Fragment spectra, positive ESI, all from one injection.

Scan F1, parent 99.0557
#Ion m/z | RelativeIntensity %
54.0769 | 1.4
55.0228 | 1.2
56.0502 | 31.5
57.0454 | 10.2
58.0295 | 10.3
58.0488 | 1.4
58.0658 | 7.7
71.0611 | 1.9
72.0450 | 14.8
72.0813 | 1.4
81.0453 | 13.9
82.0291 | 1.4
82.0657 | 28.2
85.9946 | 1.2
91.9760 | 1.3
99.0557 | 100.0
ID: The ion is C4H7N2O+. Confidence 0.99. Elutes at 997 s.
Peak assignments: 99.0557: C4H7N2O+ (precursor); 82.0291: C4H4NO+ loss of NH3; 81.0453: C4H5N2+ loss of H2O; 72.0450: C3H6NO+ loss of HCN; 71.0611: C3H7N2+ loss of CO; 58.0295: C2H4NO+ loss of C2H3N; 57.0454: C2H5N2+ loss of C2H2O; 56.0502: C3H6N+ loss of HNCO

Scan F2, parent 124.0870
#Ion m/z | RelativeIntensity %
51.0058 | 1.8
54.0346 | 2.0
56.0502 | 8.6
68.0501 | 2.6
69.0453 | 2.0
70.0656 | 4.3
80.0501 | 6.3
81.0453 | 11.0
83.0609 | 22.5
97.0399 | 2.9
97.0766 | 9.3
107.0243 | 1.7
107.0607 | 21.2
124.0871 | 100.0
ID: The ion is C6H10N3+. Confidence 1.00. Elutes at 998 s.
Peak assignments: 124.0871: C6H10N3+ (precursor); 107.0607: C6H7N2+ loss of NH3; 97.0766: C5H9N2+ loss of HCN; 83.0609: C4H7N2+ loss of C2H3N; 81.0453: C4H5N2+ loss of C2H5N; 80.0501: C5H6N+ loss of CH4N2; 70.0656: C4H8N+ loss of C2H2N2; 69.0453: C3H5N2+ loss of C3H5N; 68.0501: C4H6N+ loss of C2H4N2; 56.0502: C3H6N+ loss of C3H4N2; 54.0346: C3H4N+ loss of C3H6N2

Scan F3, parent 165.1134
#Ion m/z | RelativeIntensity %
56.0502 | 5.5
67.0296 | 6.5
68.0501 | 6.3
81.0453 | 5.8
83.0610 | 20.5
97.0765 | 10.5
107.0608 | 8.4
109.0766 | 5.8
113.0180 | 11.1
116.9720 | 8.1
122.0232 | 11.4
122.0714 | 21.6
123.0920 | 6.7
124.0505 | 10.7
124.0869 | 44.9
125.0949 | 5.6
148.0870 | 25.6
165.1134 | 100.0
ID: The ion is C8H13N4+. Confidence 1.00. Elutes at 998 s.
Peak assignments: 165.1134: C8H13N4+ (precursor); 148.0870: C8H10N3+ loss of NH3; 124.0869: C6H10N3+ loss of C2H3N; 123.0920: C7H11N2+ loss of CH2N2; 122.0714: C6H8N3+ loss of C2H5N; 109.0766: C6H9N2+ loss of C2H4N2; 107.0608: C6H7N2+ loss of C2H6N2; 97.0765: C5H9N2+ loss of C3H4N2; 83.0610: C4H7N2+ loss of C4H6N2; 81.0453: C4H5N2+ loss of C4H8N2; 68.0501: C4H6N+ loss of C4H7N3; 67.0296: C3H3N2+ loss of C5H10N2; 56.0502: C3H6N+

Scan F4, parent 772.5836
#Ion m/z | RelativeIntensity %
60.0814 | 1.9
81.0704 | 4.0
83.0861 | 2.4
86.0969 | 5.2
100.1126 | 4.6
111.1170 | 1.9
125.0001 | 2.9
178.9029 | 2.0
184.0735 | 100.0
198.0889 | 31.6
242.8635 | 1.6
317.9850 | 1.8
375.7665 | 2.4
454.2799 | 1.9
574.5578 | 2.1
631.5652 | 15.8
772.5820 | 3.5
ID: The ion is C43H83NO8P+. Confidence 1.00. Elutes at 999 s.
Peak assignments: 772.5820: C43H83NO8P+ (precursor); 198.0889: C6H17NO4P+; 184.0735: C5H15NO4P+; 100.1126: C6H14N+; 86.0969: C5H12N+; 81.0704: C6H9+

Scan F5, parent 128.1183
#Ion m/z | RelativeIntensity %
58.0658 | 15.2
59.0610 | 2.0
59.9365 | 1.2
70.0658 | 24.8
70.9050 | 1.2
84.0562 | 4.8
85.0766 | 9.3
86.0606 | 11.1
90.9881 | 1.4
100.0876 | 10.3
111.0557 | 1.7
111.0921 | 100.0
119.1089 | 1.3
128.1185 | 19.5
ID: The ion is C6H14N3+. Confidence 1.00. Elutes at 1000 s.
Possible structures for C6H13N3 [M+H]+ (probability): (2-methyl-1,4,5,6-tetrahydropyrimidin-6-yl)methanamine, CC1=NCCC(CN)N1 (12%); 3-(3-aminopropylamino)propanenitrile, N#CCCNCCCN (6%); something else (82%)
Peak assignments: 128.1185: C6H14N3+ (precursor); 111.0921: C6H11N2+ loss of NH3; 100.0876: C4H10N3+ loss of C2H4; 85.0766: C4H9N2+ loss of C2H5N; 84.0562: C3H6N3+ loss of C3H8; 70.0658: C4H8N+ loss of C2H6N2; 58.0658: C3H8N+ loss of C3H6N2

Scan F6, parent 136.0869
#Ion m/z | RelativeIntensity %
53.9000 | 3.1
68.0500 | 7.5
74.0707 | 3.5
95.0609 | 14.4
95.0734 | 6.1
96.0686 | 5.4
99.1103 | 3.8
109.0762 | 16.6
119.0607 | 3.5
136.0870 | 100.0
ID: The ion is C7H10N3+. Confidence 1.00. Elutes at 1002 s.
Peak assignments: 136.0870: C7H10N3+ (precursor); 119.0607: C7H7N2+ loss of NH3; 109.0762: C6H9N2+ loss of HCN; 95.0609: C5H7N2+ loss of C2H3N; 68.0500: C4H6N+ loss of C3H4N2

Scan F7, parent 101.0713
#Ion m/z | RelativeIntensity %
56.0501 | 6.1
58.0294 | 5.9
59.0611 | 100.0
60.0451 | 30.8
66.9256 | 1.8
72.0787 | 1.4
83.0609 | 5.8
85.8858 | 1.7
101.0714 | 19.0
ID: The ion is C4H9N2O+. Confidence 0.95. Elutes at 1004 s.
Peak assignments: 101.0714: C4H9N2O+ (precursor); 83.0609: C4H7N2+ loss of H2O; 60.0451: C2H6NO+ loss of C2H3N; 59.0611: C2H7N2+ loss of C2H2O; 58.0294: C2H4NO+ loss of C2H5N; 56.0501: C3H6N+ loss of CH3NO

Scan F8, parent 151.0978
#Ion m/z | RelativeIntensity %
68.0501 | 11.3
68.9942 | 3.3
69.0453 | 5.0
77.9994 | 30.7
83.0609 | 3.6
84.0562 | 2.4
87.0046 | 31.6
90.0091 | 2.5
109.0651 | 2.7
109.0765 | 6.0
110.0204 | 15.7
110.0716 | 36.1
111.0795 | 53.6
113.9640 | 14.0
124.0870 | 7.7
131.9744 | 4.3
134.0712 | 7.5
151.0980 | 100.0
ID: The ion is C7H11N4+. Confidence 0.94. Elutes at 1005 s.
Peak assignments: 151.0980: C7H11N4+ (precursor); 134.0712: C7H8N3+ loss of NH3; 124.0870: C6H10N3+ loss of HCN; 110.0716: C5H8N3+ loss of C2H3N; 109.0765: C6H9N2+ loss of CH2N2; 84.0562: C3H6N3+ loss of C4H5N; 83.0609: C4H7N2+ loss of C3H4N2; 69.0453: C3H5N2+ loss of C4H6N2; 68.0501: C4H6N+ loss of C3H5N3

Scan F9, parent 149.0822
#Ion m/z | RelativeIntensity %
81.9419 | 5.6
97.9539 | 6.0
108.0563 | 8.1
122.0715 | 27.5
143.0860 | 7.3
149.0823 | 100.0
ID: Likely formula C7H8N4 ([M+H]+, ion C7H9N4+). Confidence 0.93. Elutes at 1006 s.
Possible structures for C7H8N4 [M+H]+ (probability): 3-methyl-1,2-dihydropyrimido[4,5-c]pyridazine, CC1=Cc2cncnc2NN1 (7%); 2-[methyl(pyrazin-2-yl)amino]acetonitrile, CN(CC#N)c1cnccn1 (6%); 7,8-dimethylpyrazolo[1,5-b][1,2,4]triazine, Cc1nn2nccnc2c1C (4%); something else (83%)
Peak assignments: 149.0823: C7H9N4+ (precursor); 122.0715: C6H8N3+ loss of HCN; 108.0563: C5H6N3+ loss of C2H3N

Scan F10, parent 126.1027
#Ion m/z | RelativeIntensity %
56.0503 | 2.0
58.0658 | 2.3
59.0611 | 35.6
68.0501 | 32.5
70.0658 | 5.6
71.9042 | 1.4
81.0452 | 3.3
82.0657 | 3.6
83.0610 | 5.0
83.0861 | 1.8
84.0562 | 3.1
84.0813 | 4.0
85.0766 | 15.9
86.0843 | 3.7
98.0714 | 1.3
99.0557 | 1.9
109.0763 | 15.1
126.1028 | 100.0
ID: The ion is C6H12N3+. Confidence 1.00. Elutes at 1006 s.
Peak assignments: 126.1028: C6H12N3+ (precursor); 109.0763: C6H9N2+ loss of NH3; 85.0766: C4H9N2+ loss of C2H3N; 84.0813: C5H10N+ loss of CH2N2; 84.0562: C3H6N3+ loss of C3H6; 83.0610: C4H7N2+ loss of C2H5N; 82.0657: C5H8N+ loss of CH4N2; 81.0452: C4H5N2+ loss of C2H7N; 70.0658: C4H8N+ loss of C2H4N2; 68.0501: C4H6N+ loss of C2H6N2; 59.0611: C2H7N2+ loss of C4H5N; 58.0658: C3H8N+ loss of C3H4N2; 56.0503: C3H6N+ loss of C3H6N2

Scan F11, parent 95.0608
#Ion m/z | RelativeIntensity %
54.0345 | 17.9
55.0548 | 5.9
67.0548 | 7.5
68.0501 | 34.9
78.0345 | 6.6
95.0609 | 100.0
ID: The ion is C5H7N2+. Confidence 1.00. Elutes at 1006 s.
Peak assignments: 95.0609: C5H7N2+ (precursor); 78.0345: C5H4N+ loss of NH3; 68.0501: C4H6N+ loss of HCN; 55.0548: C4H7+ loss of CN2; 54.0345: C3H4N+ loss of C2H3N

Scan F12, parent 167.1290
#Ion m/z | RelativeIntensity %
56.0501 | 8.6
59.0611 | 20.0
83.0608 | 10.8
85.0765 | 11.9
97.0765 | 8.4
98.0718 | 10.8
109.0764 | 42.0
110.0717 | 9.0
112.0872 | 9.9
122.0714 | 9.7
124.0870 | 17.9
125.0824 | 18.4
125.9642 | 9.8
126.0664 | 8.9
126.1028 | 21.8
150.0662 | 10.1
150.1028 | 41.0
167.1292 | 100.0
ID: The ion is C8H15N4+. Confidence 0.99. Elutes at 1006 s.
Peak assignments: 167.1292: C8H15N4+ (precursor); 150.1028: C8H12N3+ loss of NH3; 126.1028: C6H12N3+ loss of C2H3N; 125.0824: C5H9N4+ loss of C3H6; 124.0870: C6H10N3+ loss of C2H5N; 122.0714: C6H8N3+ loss of C2H7N; 112.0872: C5H10N3+ loss of C3H5N; 110.0717: C5H8N3+ loss of C3H7N; 109.0764: C6H9N2+ loss of C2H6N2; 98.0718: C4H8N3+ loss of C4H7N; 97.0765: C5H9N2+ loss of C3H6N2; 85.0765: C4H9N2+ loss of C4H6N2; 83.0608: C4H7N2+ loss of C4H8N2; 59.0611: C2H7N2+; 56.0501: C3H6N+

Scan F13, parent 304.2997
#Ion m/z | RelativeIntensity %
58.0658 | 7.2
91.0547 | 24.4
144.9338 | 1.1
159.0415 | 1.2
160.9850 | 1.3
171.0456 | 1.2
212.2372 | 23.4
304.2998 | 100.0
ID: The ion is C21H38N+. Class: Benzene and substituted derivatives. Confidence 1.00. Elutes at 1007 s.
Peak assignments: 304.2998: C21H38N+ (precursor); 212.2372: C14H30N+ loss of C7H8; 91.0547: C7H7+; 58.0658: C3H8N+

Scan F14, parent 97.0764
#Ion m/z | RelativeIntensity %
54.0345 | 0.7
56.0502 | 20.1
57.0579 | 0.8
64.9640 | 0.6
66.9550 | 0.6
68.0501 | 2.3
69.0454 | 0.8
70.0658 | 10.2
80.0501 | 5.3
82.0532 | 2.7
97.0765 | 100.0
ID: The ion is C5H9N2+. Confidence 1.00. Elutes at 1007 s.
Peak assignments: 97.0765: C5H9N2+ (precursor); 80.0501: C5H6N+ loss of NH3; 70.0658: C4H8N+ loss of HCN; 68.0501: C4H6N+ loss of CH3N; 56.0502: C3H6N+ loss of C2H3N

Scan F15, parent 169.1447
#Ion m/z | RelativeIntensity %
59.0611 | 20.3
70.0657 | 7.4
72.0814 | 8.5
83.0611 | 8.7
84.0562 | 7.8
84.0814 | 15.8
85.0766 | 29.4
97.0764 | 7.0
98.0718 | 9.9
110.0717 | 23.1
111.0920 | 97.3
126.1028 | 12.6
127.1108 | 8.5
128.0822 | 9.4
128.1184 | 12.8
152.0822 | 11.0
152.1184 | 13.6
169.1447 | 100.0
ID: The ion is C8H17N4+. Confidence 0.99. Elutes at 1007 s.
Peak assignments: 169.1447: C8H17N4+ (precursor); 152.1184: C8H14N3+ loss of NH3; 128.1184: C6H14N3+ loss of C2H3N; 126.1028: C6H12N3+ loss of C2H5N; 111.0920: C6H11N2+ loss of C2H6N2; 110.0717: C5H8N3+ loss of C3H9N; 98.0718: C4H8N3+ loss of C4H9N; 97.0764: C5H9N2+ loss of C3H8N2; 85.0766: C4H9N2+ loss of C4H8N2; 84.0814: C5H10N+ loss of C3H7N3; 84.0562: C3H6N3+ loss of C5H11N; 83.0611: C4H7N2+ loss of C4H10N2; 72.0814: C4H10N+ loss of C4H7N3; 70.0657: C4H8N+ loss of C4H9N3; 59.0611: C2H7N2+

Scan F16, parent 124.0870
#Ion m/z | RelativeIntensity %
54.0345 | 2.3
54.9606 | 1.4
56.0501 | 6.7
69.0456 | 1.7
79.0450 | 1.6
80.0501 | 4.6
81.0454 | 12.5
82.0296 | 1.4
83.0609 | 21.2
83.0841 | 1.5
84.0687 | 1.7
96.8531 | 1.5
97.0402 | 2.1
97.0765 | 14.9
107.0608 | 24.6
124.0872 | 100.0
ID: The ion is C6H10N3+. Confidence 1.00. Elutes at 1008 s.
Peak assignments: 124.0872: C6H10N3+ (precursor); 107.0608: C6H7N2+ loss of NH3; 97.0765: C5H9N2+ loss of HCN; 83.0609: C4H7N2+ loss of C2H3N; 81.0454: C4H5N2+ loss of C2H5N; 80.0501: C5H6N+ loss of CH4N2; 69.0456: C3H5N2+ loss of C3H5N; 56.0501: C3H6N+ loss of C3H4N2; 54.0345: C3H4N+ loss of C3H6N2

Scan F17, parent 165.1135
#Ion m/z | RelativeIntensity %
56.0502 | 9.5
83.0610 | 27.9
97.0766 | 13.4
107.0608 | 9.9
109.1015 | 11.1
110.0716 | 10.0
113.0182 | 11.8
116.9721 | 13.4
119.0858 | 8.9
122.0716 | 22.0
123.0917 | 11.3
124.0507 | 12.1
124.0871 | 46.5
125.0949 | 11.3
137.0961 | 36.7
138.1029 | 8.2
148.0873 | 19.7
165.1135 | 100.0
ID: The ion is C8H13N4+. Confidence 1.00. Elutes at 1009 s.
Peak assignments: 165.1135: C8H13N4+ (precursor); 148.0873: C8H10N3+ loss of NH3; 138.1029: C7H12N3+ loss of HCN; 137.0961: C7H11N3+•; 124.0871: C6H10N3+ loss of C2H3N; 123.0917: C7H11N2+ loss of CH2N2; 122.0716: C6H8N3+ loss of C2H5N; 110.0716: C5H8N3+ loss of C3H5N; 107.0608: C6H7N2+ loss of C2H6N2; 97.0766: C5H9N2+ loss of C3H4N2; 83.0610: C4H7N2+ loss of C4H6N2; 56.0502: C3H6N+

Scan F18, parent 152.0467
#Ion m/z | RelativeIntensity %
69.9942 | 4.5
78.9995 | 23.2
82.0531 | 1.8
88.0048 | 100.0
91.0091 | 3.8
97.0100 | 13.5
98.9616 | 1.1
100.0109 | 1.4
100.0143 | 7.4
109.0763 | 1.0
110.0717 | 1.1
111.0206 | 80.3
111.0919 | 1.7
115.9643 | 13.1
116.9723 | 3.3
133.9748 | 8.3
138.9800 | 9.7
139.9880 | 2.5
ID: No annotation. Elutes at 1009 s.

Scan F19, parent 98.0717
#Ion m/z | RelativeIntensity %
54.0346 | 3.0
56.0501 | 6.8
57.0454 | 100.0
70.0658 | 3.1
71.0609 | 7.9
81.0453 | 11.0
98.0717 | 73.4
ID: The ion is C4H8N3+. Confidence 0.99. Elutes at 1009 s.
Peak assignments: 98.0717: C4H8N3+ (precursor); 81.0453: C4H5N2+ loss of NH3; 71.0609: C3H7N2+ loss of HCN; 57.0454: C2H5N2+ loss of C2H3N; 56.0501: C3H6N+ loss of CH2N2

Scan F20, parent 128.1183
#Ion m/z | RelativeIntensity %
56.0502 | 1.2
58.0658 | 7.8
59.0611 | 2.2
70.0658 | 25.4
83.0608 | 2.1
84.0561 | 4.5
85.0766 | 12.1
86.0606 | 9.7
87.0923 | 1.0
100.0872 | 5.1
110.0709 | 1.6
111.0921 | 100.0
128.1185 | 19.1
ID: The ion is C6H14N3+. Confidence 1.00. Elutes at 1010 s.
Possible structures for C6H13N3 [M+H]+ (probability): (2-methyl-1,4,5,6-tetrahydropyrimidin-6-yl)methanamine, CC1=NCCC(CN)N1 (12%); 3-(3-aminopropylamino)propanenitrile, N#CCCNCCCN (6%); something else (82%)
Peak assignments: 128.1185: C6H14N3+ (precursor); 111.0921: C6H11N2+ loss of NH3; 100.0872: C4H10N3+ loss of C2H4; 85.0766: C4H9N2+ loss of C2H5N; 84.0561: C3H6N3+ loss of C3H8; 70.0658: C4H8N+ loss of C2H6N2; 58.0658: C3H8N+ loss of C3H6N2

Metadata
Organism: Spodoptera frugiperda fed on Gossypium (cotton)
Instrument: Q Exactive
Preparation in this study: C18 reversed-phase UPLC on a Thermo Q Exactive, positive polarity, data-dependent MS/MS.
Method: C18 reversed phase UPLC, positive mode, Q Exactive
Material: larval faeces
Dataset: Massive Cotton pos gutcontent faeces
